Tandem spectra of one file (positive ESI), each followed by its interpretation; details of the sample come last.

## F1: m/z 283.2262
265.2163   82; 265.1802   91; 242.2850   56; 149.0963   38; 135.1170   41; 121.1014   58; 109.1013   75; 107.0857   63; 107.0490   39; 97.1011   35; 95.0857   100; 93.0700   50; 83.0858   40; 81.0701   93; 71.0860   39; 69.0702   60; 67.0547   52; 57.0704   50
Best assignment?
Composition C17H31O3+; not identified further. Eluted at 4.6 min.
Fragment ions: m/z 265.2163 C17H29O2+ (loss of H2O); m/z 149.0963 C10H13O+; m/z 135.1170 C10H15+; m/z 109.1013 C8H13+; m/z 107.0857 C8H11+; m/z 107.0490 C7H7O+; m/z 97.1011 C7H13+; m/z 95.0857 C7H11+; m/z 93.0700 C7H9+; m/z 83.0858 C6H11+; m/z 81.0701 C6H9+; m/z 71.0860 C5H11+; m/z 69.0702 C5H9+; m/z 67.0547 C5H7+; m/z 57.0704 C4H9+

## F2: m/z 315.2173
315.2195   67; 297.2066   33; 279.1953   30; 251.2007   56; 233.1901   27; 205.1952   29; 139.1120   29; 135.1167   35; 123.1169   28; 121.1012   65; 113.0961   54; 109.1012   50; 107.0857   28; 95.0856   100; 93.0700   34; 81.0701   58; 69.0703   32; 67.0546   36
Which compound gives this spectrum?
C17H30O5, [M+H]+: C(CCCCCCCCCC(=O)CCCCC(=O)O)C(=O)O or an isomer (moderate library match). Chain isomers are possible. Eluted at 4.6 min.
Fragment ions: m/z 315.2195 C17H31O5+ precursor; m/z 297.2066 C17H29O4+ (loss of H2O); m/z 279.1953 C17H27O3+ (loss of 2 H2O); m/z 251.2007 C16H27O2+ (loss of CH2O2 + H2O); m/z 233.1901 C16H25O+ (loss of CH6O4); m/z 135.1167 C10H15+; m/z 123.1169 C9H15+; m/z 109.1012 C8H13+; m/z 107.0857 C8H11+; m/z 95.0856 C7H11+; m/z 93.0700 C7H9+; m/z 81.0701 C6H9+; m/z 69.0703 C5H9+; m/z 67.0546 C5H7+

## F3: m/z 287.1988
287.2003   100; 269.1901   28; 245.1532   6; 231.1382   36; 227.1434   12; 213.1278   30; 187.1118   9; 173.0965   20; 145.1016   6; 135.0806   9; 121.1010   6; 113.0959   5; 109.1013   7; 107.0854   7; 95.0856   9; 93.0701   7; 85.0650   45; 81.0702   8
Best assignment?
Composition C19H27O2+; not identified further. Eluted at 4.6 min.
Fragment ions: m/z 287.2003 C19H27O2+ precursor; m/z 269.1901 C19H25O+ (loss of H2O); m/z 245.1532 C16H21O2+ (loss of C3H6); m/z 231.1382 C15H19O2+ (loss of C4H8); m/z 227.1434 C16H19O+ (loss of C3H8O); m/z 213.1278 C15H17O+ (loss of C4H10O); m/z 187.1118 C13H15O+; m/z 173.0965 C12H13O+; m/z 145.1016 C11H13+; m/z 135.0806 C9H11O+; m/z 113.0959 C7H13O+; m/z 109.1013 C8H13+; m/z 107.0854 C8H11+; m/z 95.0856 C7H11+; m/z 93.0701 C7H9+; m/z 85.0650 C5H9O+; m/z 81.0702 C6H9+

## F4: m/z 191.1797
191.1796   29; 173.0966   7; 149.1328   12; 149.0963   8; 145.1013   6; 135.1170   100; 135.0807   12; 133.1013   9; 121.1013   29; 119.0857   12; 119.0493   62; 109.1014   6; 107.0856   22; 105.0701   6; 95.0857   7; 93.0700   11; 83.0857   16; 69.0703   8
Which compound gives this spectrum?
Composition C14H23+; not identified further. Eluted at 4.7 min.
Fragment ions: m/z 191.1796 C14H23+ precursor; m/z 149.1328 C11H17+ (loss of C3H6); m/z 135.1170 C10H15+ (loss of C4H8); m/z 119.0857 C9H11+ (loss of C5H12); m/z 109.1014 C8H13+ (loss of C6H10); m/z 107.0856 C8H11+ (loss of C6H12); m/z 105.0701 C8H9+ (loss of C6H14); m/z 95.0857 C7H11+ (loss of C7H12); m/z 93.0700 C7H9+ (loss of C7H14); m/z 83.0857 C6H11+; m/z 69.0703 C5H9+

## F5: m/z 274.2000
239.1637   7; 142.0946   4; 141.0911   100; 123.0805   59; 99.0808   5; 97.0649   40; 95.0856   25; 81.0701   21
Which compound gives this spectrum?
Likely formula C14H24O4 ([M+NH4]+, ion C14H28NO4+). Eluted at 4.7 min.
Fragment ions: m/z 239.1637 C14H23O3+ (loss of H2O + NH3); m/z 141.0911 C8H13O2+; m/z 123.0805 C8H11O+; m/z 99.0808 C6H11O+; m/z 97.0649 C6H9O+; m/z 95.0856 C7H11+; m/z 81.0701 C6H9+

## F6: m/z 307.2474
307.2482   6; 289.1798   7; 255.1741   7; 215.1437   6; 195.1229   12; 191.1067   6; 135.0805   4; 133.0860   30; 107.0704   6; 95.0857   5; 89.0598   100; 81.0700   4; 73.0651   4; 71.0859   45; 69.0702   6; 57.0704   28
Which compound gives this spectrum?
Composition C16H35O5+; not identified further. Eluted at 4.7 min.
Fragment ions: m/z 307.2482 C16H35O5+ precursor; m/z 195.1229 C8H19O5+; m/z 135.0805 C9H11O+; m/z 107.0704 C4H11O3+; m/z 95.0857 C7H11+; m/z 89.0598 C4H9O2+; m/z 81.0700 C6H9+; m/z 73.0651 C4H9O+; m/z 71.0859 C5H11+; m/z 69.0702 C5H9+; m/z 57.0704 C4H9+

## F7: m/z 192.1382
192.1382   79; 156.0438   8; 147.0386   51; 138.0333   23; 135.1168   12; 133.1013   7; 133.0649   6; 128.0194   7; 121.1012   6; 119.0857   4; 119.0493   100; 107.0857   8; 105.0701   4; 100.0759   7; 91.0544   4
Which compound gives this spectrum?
Composition C12H18NO+; not identified further. Eluted at 4.8 min.
Fragment ions: m/z 192.1382 C12H18NO+ precursor; m/z 135.1168 C10H15+ (loss of C2H3NO); m/z 133.0649 C9H9O+ (loss of C3H9N); m/z 119.0857 C9H11+ (loss of C3H7NO); m/z 119.0493 C8H7O+ (loss of C4H11N); m/z 107.0857 C8H11+ (loss of C4H7NO); m/z 105.0701 C8H9+ (loss of C4H9NO); m/z 100.0759 C5H10NO+ (loss of C7H8); m/z 91.0544 C7H7+

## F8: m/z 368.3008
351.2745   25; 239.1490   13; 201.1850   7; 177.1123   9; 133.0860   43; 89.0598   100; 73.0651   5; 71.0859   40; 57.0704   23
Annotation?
Likely formula C18H38O6 ([M+NH4]+, ion C18H42NO6+). Eluted at 4.8 min.
Candidates for C18H38O6 [M+NH4]+, with the chance of each: 3,6,9,12,15-Pentaoxatricosan-1-ol, CCCCCCCCOCCOCCOCCOCCOCCO (0.29); CCC(C)CCCCOCCOCCOCCOCCOCCO (0.11); not listed (0.60)
Fragment ions: m/z 351.2745 C18H39O6+ (loss of NH3); m/z 239.1490 C10H23O6+; m/z 201.1850 C12H25O2+; m/z 177.1123 C8H17O4+; m/z 89.0598 C4H9O2+; m/z 73.0651 C4H9O+; m/z 71.0859 C5H11+; m/z 57.0704 C4H9+

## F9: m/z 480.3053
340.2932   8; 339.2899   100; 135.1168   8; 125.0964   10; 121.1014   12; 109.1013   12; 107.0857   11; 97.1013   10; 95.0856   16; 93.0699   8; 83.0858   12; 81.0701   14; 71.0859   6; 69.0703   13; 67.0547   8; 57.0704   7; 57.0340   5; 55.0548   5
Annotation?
Composition C23H47NO7P+; not identified further. Eluted at 4.8 min.
Fragment ions: m/z 339.2899 C21H39O3+; m/z 135.1168 C10H15+; m/z 125.0964 C8H13O+; m/z 109.1013 C8H13+; m/z 107.0857 C8H11+; m/z 97.1013 C7H13+; m/z 95.0856 C7H11+; m/z 93.0699 C7H9+; m/z 83.0858 C6H11+; m/z 81.0701 C6H9+; m/z 71.0859 C5H11+; m/z 69.0703 C5H9+; m/z 67.0547 C5H7+; m/z 57.0704 C4H9+; m/z 57.0340 C3H5O+; m/z 55.0548 C4H7+

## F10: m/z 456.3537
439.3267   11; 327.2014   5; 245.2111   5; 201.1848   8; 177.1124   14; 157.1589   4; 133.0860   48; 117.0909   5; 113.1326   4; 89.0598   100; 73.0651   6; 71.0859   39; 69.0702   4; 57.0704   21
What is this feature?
Likely formula C22H46O8 ([M+NH4]+, ion C22H50NO8+). Eluted at 4.8 min.
Candidates for C22H46O8 [M+NH4]+, with the chance of each: CCCCCCCCOCCOCCOCCOCCOCCOCCOCCO (0.37); CCCCC(CC)COCCOCCOCCOCCOCCOCCOCCO (0.06); not listed (0.57)
Fragment ions: m/z 439.3267 C22H47O8+ (loss of NH3); m/z 327.2014 C14H31O8+; m/z 245.2111 C14H29O3+; m/z 201.1848 C12H25O2+; m/z 177.1124 C8H17O4+; m/z 157.1589 C10H21O+; m/z 117.0909 C6H13O2+; m/z 113.1326 C8H17+; m/z 89.0598 C4H9O2+; m/z 73.0651 C4H9O+; m/z 71.0859 C5H11+; m/z 69.0702 C5H9+; m/z 57.0704 C4H9+

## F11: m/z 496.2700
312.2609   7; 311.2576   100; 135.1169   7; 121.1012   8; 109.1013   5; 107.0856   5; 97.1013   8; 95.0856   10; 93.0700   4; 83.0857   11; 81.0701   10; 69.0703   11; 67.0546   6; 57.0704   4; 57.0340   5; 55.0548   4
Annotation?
Composition C22H43NO9P+; not identified further. Likely class: Glycerophospholipids. Eluted at 4.8 min.
Fragment ions: m/z 311.2576 C19H35O3+; m/z 135.1169 C10H15+; m/z 109.1013 C8H13+; m/z 107.0856 C8H11+; m/z 97.1013 C7H13+; m/z 95.0856 C7H11+; m/z 93.0700 C7H9+; m/z 83.0857 C6H11+; m/z 81.0701 C6H9+; m/z 69.0703 C5H9+; m/z 67.0546 C5H7+; m/z 57.0704 C4H9+; m/z 57.0340 C3H5O+; m/z 55.0548 C4H7+

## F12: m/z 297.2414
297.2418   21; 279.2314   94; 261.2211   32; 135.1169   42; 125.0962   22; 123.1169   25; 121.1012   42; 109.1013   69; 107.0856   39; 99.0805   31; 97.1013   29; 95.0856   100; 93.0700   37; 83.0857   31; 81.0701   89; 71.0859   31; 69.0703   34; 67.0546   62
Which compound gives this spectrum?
Composition C18H33O3+; not identified further. Eluted at 4.8 min.
Fragment ions: m/z 297.2418 C18H33O3+ precursor; m/z 279.2314 C18H31O2+ (loss of H2O); m/z 261.2211 C18H29O+ (loss of 2 H2O); m/z 135.1169 C10H15+; m/z 125.0962 C8H13O+; m/z 123.1169 C9H15+; m/z 109.1013 C8H13+; m/z 107.0856 C8H11+; m/z 99.0805 C6H11O+; m/z 97.1013 C7H13+; m/z 95.0856 C7H11+; m/z 93.0700 C7H9+; m/z 83.0857 C6H11+; m/z 81.0701 C6H9+; m/z 71.0859 C5H11+; m/z 69.0703 C5H9+; m/z 67.0546 C5H7+

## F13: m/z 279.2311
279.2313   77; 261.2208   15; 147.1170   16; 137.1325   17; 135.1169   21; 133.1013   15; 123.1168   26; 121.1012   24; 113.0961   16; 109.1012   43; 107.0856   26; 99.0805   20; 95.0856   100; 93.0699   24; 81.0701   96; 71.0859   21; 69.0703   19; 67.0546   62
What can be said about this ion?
Composition C18H31O2+; not identified further. Eluted at 4.8 min.
Fragment ions: m/z 279.2313 C18H31O2+ precursor; m/z 261.2208 C18H29O+ (loss of H2O); m/z 147.1170 C11H15+; m/z 137.1325 C10H17+; m/z 135.1169 C10H15+; m/z 123.1168 C9H15+; m/z 113.0961 C7H13O+; m/z 109.1012 C8H13+; m/z 107.0856 C8H11+; m/z 99.0805 C6H11O+; m/z 95.0856 C7H11+; m/z 93.0699 C7H9+; m/z 81.0701 C6H9+; m/z 71.0859 C5H11+; m/z 69.0703 C5H9+; m/z 67.0546 C5H7+

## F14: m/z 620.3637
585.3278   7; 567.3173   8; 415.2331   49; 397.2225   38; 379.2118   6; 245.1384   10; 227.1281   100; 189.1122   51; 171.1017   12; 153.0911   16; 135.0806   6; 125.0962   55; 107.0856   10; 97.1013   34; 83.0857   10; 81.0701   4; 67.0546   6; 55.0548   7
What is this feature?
Ion formula probably C30H54NO12+. Eluted at 4.9 min.
Fragment ions: m/z 585.3278 C30H49O11+ (loss of H2O + NH3); m/z 567.3173 C30H47O10+ (loss of 2 H2O + NH3); m/z 415.2331 C21H35O8+; m/z 397.2225 C21H33O7+; m/z 245.1384 C12H21O5+; m/z 227.1281 C12H19O4+; m/z 189.1122 C9H17O4+; m/z 171.1017 C9H15O3+; m/z 153.0911 C9H13O2+; m/z 135.0806 C9H11O+; m/z 125.0962 C8H13O+; m/z 107.0856 C8H11+; m/z 97.1013 C7H13+; m/z 83.0857 C6H11+; m/z 81.0701 C6H9+; m/z 67.0546 C5H7+; m/z 55.0548 C4H7+

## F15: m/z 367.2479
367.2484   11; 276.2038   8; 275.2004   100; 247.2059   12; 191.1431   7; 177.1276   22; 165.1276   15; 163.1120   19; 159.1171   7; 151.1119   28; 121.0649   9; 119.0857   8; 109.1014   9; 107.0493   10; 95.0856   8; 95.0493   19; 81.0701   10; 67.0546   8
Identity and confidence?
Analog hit: FA 18:2;O3 | [M+H-H2O]+ | delta +56.0262 | +C3H4O. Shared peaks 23, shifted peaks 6. That gives C21H35O5+. The scaffold is a hypothesis. Eluted at 4.9 min.
Fragment ions: m/z 367.2484 C21H35O5+ precursor; m/z 275.2004 C18H27O2+ (loss of C3H8O3); m/z 191.1431 C13H19O+; m/z 177.1276 C12H17O+; m/z 165.1276 C11H17O+; m/z 163.1120 C11H15O+; m/z 159.1171 C12H15+; m/z 151.1119 C10H15O+; m/z 119.0857 C9H11+; m/z 109.1014 C8H13+; m/z 95.0856 C7H11+; m/z 95.0493 C6H7O+; m/z 81.0701 C6H9+; m/z 67.0546 C5H7+

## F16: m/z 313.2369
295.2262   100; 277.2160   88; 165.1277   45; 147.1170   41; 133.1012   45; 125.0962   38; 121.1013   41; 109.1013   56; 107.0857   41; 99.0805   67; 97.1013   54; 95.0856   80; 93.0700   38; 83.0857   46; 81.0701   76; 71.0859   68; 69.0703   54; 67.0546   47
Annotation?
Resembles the [M+H-H2O]+ spectrum of FA 18:2;O (m/z 279.2319); the precursor differs by +H2O2. 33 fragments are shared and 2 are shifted. Ion formula C18H33O4+. Most simply two hydroxyls across a double bond, position undetermined. The scaffold is a hypothesis. Eluted at 4.9 min.
Fragment ions: m/z 295.2262 C18H31O3+ (loss of H2O); m/z 277.2160 C18H29O2+ (loss of 2 H2O); m/z 165.1277 C11H17O+; m/z 147.1170 C11H15+; m/z 109.1013 C8H13+; m/z 107.0857 C8H11+; m/z 99.0805 C6H11O+; m/z 97.1013 C7H13+; m/z 95.0856 C7H11+; m/z 93.0700 C7H9+; m/z 83.0857 C6H11+; m/z 81.0701 C6H9+; m/z 71.0859 C5H11+; m/z 69.0703 C5H9+; m/z 67.0546 C5H7+

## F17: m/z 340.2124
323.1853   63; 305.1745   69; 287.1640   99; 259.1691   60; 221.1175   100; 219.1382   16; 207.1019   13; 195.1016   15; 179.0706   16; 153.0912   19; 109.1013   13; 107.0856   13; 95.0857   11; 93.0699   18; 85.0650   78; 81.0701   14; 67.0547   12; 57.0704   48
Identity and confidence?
Likely formula C18H26O5 ([M+NH4]+, ion C18H30NO5+). Eluted at 4.9 min.
Fragment ions: m/z 323.1853 C18H27O5+ (loss of NH3); m/z 305.1745 C18H25O4+ (loss of H2O + NH3); m/z 287.1640 C18H23O3+ (loss of 2 H2O + NH3); m/z 259.1691 C17H23O2+ (loss of CH7NO3); m/z 221.1175 C13H17O3+; m/z 219.1382 C14H19O2+; m/z 207.1019 C12H15O3+; m/z 195.1016 C11H15O3+; m/z 179.0706 C10H11O3+; m/z 153.0912 C9H13O2+; m/z 109.1013 C8H13+; m/z 107.0856 C8H11+; m/z 95.0857 C7H11+; m/z 93.0699 C7H9+; m/z 85.0650 C5H9O+; m/z 81.0701 C6H9+; m/z 67.0547 C5H7+; m/z 57.0704 C4H9+

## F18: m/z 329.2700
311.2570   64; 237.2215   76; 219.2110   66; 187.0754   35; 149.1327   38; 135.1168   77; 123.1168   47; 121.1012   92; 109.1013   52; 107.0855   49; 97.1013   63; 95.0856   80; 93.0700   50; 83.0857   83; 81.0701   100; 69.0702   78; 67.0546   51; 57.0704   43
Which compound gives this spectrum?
[M+H]+ of MG 16:1, C19H36O4. Eluted at 4.9 min.
Fragment ions: m/z 311.2570 C19H35O3+ (loss of H2O); m/z 237.2215 C16H29O+ (loss of C3H8O3); m/z 219.2110 C16H27+; m/z 149.1327 C11H17+; m/z 135.1168 C10H15+; m/z 123.1168 C9H15+; m/z 109.1013 C8H13+; m/z 107.0855 C8H11+; m/z 97.1013 C7H13+; m/z 95.0856 C7H11+; m/z 93.0700 C7H9+; m/z 83.0857 C6H11+; m/z 81.0701 C6H9+; m/z 69.0702 C5H9+; m/z 67.0546 C5H7+; m/z 57.0704 C4H9+

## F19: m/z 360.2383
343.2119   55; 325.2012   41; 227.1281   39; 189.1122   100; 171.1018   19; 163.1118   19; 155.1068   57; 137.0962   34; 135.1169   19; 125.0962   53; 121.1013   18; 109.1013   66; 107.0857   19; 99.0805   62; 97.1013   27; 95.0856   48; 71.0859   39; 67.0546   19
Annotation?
Likely formula C18H30O6 ([M+NH4]+, ion C18H34NO6+). Eluted at 4.9 min.
Fragment ions: m/z 343.2119 C18H31O6+ (loss of NH3); m/z 325.2012 C18H29O5+ (loss of H2O + NH3); m/z 227.1281 C12H19O4+; m/z 189.1122 C9H17O4+; m/z 171.1018 C9H15O3+; m/z 163.1118 C11H15O+; m/z 155.1068 C9H15O2+; m/z 137.0962 C9H13O+; m/z 135.1169 C10H15+; m/z 125.0962 C8H13O+; m/z 109.1013 C8H13+; m/z 107.0857 C8H11+; m/z 99.0805 C6H11O+; m/z 97.1013 C7H13+; m/z 95.0856 C7H11+; m/z 71.0859 C5H11+; m/z 67.0546 C5H7+

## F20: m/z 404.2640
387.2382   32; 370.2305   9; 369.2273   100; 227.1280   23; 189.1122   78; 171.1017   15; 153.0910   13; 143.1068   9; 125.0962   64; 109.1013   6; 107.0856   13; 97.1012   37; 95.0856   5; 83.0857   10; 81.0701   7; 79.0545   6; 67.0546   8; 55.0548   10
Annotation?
Likely formula C20H34O7 ([M+NH4]+, ion C20H38NO7+). Eluted at 4.9 min.
Fragment ions: m/z 387.2382 C20H35O7+ (loss of NH3); m/z 369.2273 C20H33O6+ (loss of H2O + NH3); m/z 227.1280 C12H19O4+; m/z 189.1122 C9H17O4+; m/z 171.1017 C9H15O3+; m/z 153.0910 C9H13O2+; m/z 143.1068 C8H15O2+; m/z 125.0962 C8H13O+; m/z 109.1013 C8H13+; m/z 107.0856 C8H11+; m/z 97.1012 C7H13+; m/z 95.0856 C7H11+; m/z 83.0857 C6H11+; m/z 81.0701 C6H9+; m/z 79.0545 C6H7+; m/z 67.0546 C5H7+; m/z 55.0548 C4H7+

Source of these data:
Source: Homo sapiens
Instrument: Q Exactive
Method: C18 positive ESI, Q Exactive
Extract: ethanol-water (9:1)
Material: oral cavity
Clinical group: healthy
Dataset: Amerindians UrbanizationGradient
